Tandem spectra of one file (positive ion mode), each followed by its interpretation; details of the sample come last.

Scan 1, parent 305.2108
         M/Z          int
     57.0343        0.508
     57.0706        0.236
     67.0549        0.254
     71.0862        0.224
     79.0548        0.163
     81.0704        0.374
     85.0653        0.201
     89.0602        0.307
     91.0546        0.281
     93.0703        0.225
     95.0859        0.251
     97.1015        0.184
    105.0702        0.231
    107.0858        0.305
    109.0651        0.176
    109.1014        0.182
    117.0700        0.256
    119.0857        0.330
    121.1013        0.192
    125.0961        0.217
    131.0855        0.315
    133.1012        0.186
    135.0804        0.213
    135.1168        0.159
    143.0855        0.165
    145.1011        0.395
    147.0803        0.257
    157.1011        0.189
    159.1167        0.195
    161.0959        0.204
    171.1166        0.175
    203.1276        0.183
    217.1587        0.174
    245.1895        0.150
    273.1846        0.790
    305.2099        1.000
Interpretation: The ion is C19H29O3+. Confidence 1.00. Retention 10.1 min.
Assigned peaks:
57.0343 C3H5O+
57.0706 C4H9+
67.0549 C5H7+
71.0862 C5H11+
79.0548 C6H7+
81.0704 C6H9+
85.0653 C5H9O+
91.0546 C7H7+
93.0703 C7H9+
95.0859 C7H11+
97.1015 C7H13+
105.0702 C8H9+
107.0858 C8H11+
109.0651 C7H9O+
109.1014 C8H13+
117.0700 C9H9+
119.0857 C9H11+
121.1013 C9H13+
125.0961 C8H13O+
131.0855 C10H11+
133.1012 C10H13+
135.0804 C9H11O+
135.1168 C10H15+
143.0855 C11H11+
145.1011 C11H13+
147.0803 C10H11O+
157.1011 C12H13+
159.1167 C12H15+
161.0959 C11H13O+
171.1166 C13H15+
217.1587 C15H21O+ (C4H8O2 lost)
273.1846 C18H25O2+ (CH4O lost)
305.2099 C19H29O3+ (precursor)

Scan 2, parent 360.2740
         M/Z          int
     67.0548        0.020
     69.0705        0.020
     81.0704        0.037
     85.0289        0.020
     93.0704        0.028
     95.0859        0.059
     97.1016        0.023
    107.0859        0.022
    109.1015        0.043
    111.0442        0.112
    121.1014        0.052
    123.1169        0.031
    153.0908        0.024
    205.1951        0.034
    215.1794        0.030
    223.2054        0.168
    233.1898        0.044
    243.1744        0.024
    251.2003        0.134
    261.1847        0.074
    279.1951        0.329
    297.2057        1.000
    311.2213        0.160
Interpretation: Ion C19H38NO5+, likely [M+NH4]+ of C19H34O5; structure open. Confidence 0.95. Retention 10.1 min.
Assigned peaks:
95.0859 C7H11+
109.1015 C8H13+
111.0442 C6H7O2+
121.1014 C9H13+
223.2054 C15H27O+
233.1898 C16H25O+
251.2003 C16H27O2+
261.1847 C17H25O2+ (C2H13NO3 lost)
279.1951 C17H27O3+ (C2H11NO2 lost)
297.2057 C17H29O4+ (C2H9NO lost)

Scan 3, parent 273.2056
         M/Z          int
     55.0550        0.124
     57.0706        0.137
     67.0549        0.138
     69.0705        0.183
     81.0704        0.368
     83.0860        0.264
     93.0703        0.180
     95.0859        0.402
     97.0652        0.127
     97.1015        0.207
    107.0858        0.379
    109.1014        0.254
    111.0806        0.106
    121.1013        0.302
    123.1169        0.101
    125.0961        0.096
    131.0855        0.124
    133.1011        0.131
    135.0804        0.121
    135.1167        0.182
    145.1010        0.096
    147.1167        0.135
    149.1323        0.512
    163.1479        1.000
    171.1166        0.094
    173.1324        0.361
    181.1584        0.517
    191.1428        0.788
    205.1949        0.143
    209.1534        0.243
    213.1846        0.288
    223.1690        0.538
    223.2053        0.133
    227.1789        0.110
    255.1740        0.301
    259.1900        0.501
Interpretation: Ion C15H29O4+, likely [M+H]+ of C15H28O4; structure open. Class: Fatty Acyls. Confidence 0.99. Retention 10.0 min.
Assigned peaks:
55.0550 C4H7+
57.0706 C4H9+
67.0549 C5H7+
69.0705 C5H9+
81.0704 C6H9+
83.0860 C6H11+
93.0703 C7H9+
95.0859 C7H11+
97.0652 C6H9O+
97.1015 C7H13+
107.0858 C8H11+
109.1014 C8H13+
111.0806 C7H11O+
121.1013 C9H13+
123.1169 C9H15+
125.0961 C8H13O+
131.0855 C10H11+
133.1011 C10H13+
135.0804 C9H11O+
135.1167 C10H15+
145.1010 C11H13+
147.1167 C11H15+
149.1323 C11H17+
163.1479 C12H19+
171.1166 C13H15+
173.1324 C13H17+
181.1584 C12H21O+ (C3H8O3 lost)
191.1428 C13H19O+ (C2H10O3 lost)
209.1534 C13H21O2+ (C2H8O2 lost)
213.1846 C13H25O2+ (C2H4O2 lost)
223.1690 C14H23O2+ (CH6O2 lost)
259.1900 C14H27O4+ (CH2 lost)

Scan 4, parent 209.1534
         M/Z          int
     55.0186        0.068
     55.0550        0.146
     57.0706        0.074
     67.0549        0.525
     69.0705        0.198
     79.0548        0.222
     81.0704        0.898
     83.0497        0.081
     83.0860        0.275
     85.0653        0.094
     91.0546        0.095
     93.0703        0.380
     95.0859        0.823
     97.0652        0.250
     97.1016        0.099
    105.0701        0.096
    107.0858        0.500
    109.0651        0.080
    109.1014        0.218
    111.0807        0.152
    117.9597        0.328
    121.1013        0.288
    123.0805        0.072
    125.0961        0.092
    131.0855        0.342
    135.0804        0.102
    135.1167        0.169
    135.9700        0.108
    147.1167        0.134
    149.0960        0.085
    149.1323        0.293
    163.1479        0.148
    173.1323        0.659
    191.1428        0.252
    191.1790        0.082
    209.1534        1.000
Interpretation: The ion is C13H21O2+. May be an in-source fragment. Confidence 1.00. Retention 10.1 min.
Assigned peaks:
55.0186 C3H3O+
55.0550 C4H7+
57.0706 C4H9+
67.0549 C5H7+
69.0705 C5H9+
79.0548 C6H7+
81.0704 C6H9+
83.0497 C5H7O+
83.0860 C6H11+
85.0653 C5H9O+
91.0546 C7H7+
93.0703 C7H9+
95.0859 C7H11+
97.0652 C6H9O+
97.1016 C7H13+
105.0701 C8H9+
107.0858 C8H11+
109.0651 C7H9O+
109.1014 C8H13+
111.0807 C7H11O+ (C6H10O lost)
121.1013 C9H13+ (C4H8O2 lost)
123.0805 C8H11O+ (C5H10O lost)
125.0961 C8H13O+ (C5H8O lost)
131.0855 C10H11+ (C3H10O2 lost)
135.0804 C9H11O+ (C4H10O lost)
135.1167 C10H15+ (C3H6O2 lost)
147.1167 C11H15+ (C2H6O2 lost)
149.0960 C10H13O+ (C3H8O lost)
149.1323 C11H17+ (C2H4O2 lost)
163.1479 C12H19+ (CH2O2 lost)
173.1323 C13H17+ (2 H2O lost)
191.1428 C13H19O+ (H2O lost)
209.1534 C13H21O2+ (precursor)

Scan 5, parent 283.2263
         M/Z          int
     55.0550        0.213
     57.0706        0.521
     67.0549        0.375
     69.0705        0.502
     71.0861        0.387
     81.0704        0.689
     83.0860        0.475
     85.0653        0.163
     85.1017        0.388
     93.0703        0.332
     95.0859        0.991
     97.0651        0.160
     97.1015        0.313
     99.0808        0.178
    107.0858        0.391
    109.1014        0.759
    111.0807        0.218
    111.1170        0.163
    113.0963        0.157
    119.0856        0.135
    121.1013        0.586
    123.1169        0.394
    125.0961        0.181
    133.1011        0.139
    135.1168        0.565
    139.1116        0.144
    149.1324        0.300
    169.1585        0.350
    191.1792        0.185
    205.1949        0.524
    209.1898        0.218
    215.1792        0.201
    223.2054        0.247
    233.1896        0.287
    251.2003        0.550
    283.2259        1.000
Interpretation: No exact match. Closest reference: MG 16:1 ([M+H-H2O]+ 311.2581), shifted by -28.0313 (-C2H4). Ion formula C17H31O3+. Treat the relationship as a lead only. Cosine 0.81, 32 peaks. Retention 10.0 min.
Assigned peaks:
55.0550 C4H7+
57.0706 C4H9+
67.0549 C5H7+
69.0705 C5H9+
71.0861 C5H11+
81.0704 C6H9+
83.0860 C6H11+
85.0653 C5H9O+
85.1017 C6H13+
93.0703 C7H9+
95.0859 C7H11+
97.0651 C6H9O+
97.1015 C7H13+
99.0808 C6H11O+
107.0858 C8H11+
109.1014 C8H13+
111.0807 C7H11O+
111.1170 C8H15+
113.0963 C7H13O+
119.0856 C9H11+
121.1013 C9H13+
123.1169 C9H15+
125.0961 C8H13O+
135.1168 C10H15+
139.1116 C9H15O+
149.1324 C11H17+
191.1792 C14H23+ (C3H8O3 lost)
209.1898 C14H25O+ (C3H6O2 lost)
283.2259 C17H31O3+ (precursor)

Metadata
Source given for the study: environmental samples
Preparation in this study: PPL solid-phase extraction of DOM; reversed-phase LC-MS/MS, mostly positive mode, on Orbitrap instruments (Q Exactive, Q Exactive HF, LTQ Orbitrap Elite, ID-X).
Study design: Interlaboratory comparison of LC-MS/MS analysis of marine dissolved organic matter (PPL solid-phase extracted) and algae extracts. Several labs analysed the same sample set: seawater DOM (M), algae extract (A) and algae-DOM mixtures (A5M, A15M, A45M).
Extract: PPL solid-phase extraction
Method: laboratory 9
Material: algae extract 15% in marine DOM
Data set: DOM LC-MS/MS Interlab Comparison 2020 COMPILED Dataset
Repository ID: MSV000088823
